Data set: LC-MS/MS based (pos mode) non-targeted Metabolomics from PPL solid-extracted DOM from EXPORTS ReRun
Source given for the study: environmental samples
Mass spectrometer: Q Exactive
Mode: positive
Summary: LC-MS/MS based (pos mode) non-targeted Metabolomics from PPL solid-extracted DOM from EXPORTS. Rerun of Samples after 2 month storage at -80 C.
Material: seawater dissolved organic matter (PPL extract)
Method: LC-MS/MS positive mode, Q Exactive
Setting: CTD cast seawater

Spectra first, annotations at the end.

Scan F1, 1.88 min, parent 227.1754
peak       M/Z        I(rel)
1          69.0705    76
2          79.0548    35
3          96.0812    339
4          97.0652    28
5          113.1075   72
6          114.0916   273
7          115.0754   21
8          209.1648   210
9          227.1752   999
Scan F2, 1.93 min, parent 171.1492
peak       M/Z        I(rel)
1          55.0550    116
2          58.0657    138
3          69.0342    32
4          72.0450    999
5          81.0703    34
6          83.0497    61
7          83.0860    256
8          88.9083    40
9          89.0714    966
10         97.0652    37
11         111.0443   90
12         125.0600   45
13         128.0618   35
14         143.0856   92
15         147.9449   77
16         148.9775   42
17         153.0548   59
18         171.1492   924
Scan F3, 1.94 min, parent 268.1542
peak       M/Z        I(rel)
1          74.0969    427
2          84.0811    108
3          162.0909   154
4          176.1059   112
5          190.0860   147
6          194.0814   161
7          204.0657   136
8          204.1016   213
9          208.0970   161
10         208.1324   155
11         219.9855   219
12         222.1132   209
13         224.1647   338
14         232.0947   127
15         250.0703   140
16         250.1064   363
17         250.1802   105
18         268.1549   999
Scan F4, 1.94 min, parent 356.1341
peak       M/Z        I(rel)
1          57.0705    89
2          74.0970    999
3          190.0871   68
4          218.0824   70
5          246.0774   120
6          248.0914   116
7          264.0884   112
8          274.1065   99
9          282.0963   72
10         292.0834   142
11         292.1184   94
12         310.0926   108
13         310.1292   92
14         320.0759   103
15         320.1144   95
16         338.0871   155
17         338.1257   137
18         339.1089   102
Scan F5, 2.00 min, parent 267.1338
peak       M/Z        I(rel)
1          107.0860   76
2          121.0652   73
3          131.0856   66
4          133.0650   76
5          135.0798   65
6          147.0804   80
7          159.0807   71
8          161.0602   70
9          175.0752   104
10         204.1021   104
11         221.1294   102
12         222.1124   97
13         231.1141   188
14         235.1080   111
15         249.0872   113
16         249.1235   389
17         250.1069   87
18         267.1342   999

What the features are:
F1 (227.1754): Ion formula C12H23N2O2+; adduct and structure open. (p = 0.99).
Annotated peaks: 227.1752 precursor; 209.1648 C12H21N2O+; 115.0754 C6H11O2+; 114.0916 C6H12NO+; 113.1075 C6H13N2+; 97.0652 C6H9O+; 96.0812 C6H10N+; 79.0548 C6H7+; 69.0705 C5H9+
F2 (171.1492): Ion C9H19N2O+, likely [M+H]+ of C9H18N2O; structure open. (p = 0.95).
Ranked candidates for C9H18N2O [M+H]+: 3-Cyclohexyl-1,1-dimethylurea, CN(C)C(=O)NC1CCCCC1 (44%); none of these (56%)
Annotated peaks: 171.1492 precursor; 89.0714 C3H9N2O+; 83.0860 C6H11+; 83.0497 C5H7O+; 72.0450 C3H6NO+; 58.0657 C3H8N+; 55.0550 C4H7+
F3 (268.1542): Ion formula C14H22NO4+; adduct and structure open. (p = 0.99).
Annotated peaks: 268.1549 precursor; 224.1647 C13H22NO2+; 222.1132 C12H16NO3+; 208.0970 C11H14NO3+; 204.1016 C12H14NO2+; 194.0814 C10H12NO3+; 190.0860 C11H12NO2+; 162.0909 C10H12NO+; 84.0811 C5H10N+; 74.0969 C4H12N+
F4 (356.1341): Ion formula C16H22NO8+; adduct and structure open. (p = 0.94).
Annotated peaks: 339.1089 C16H19O8+; 320.1144 C16H18NO6+; 310.1292 C15H20NO6+; 310.0926 C14H16NO7+; 292.1184 C15H18NO5+; 246.0774 C13H12NO4+; 218.0824 C12H12NO3+; 190.0871 C11H12NO2+; 74.0970 C4H12N+; 57.0705 C4H9+
F5 (267.1338): Tentative composition C13H19N2O4+.
Annotated peaks: 267.1342 precursor; 249.1235 C13H17N2O3+; 235.1080 C12H15N2O3+; 231.1141 C13H15N2O2+; 222.1124 C12H16NO3+; 221.1294 C12H17N2O2+; 204.1021 C12H14NO2+; 175.0752 C11H11O2+; 161.0602 C10H9O2+; 159.0807 C11H11O+; 147.0804 C10H11O+; 133.0650 C9H9O+; 131.0856 C10H11+; 121.0652 C8H9O+; 107.0860 C8H11+
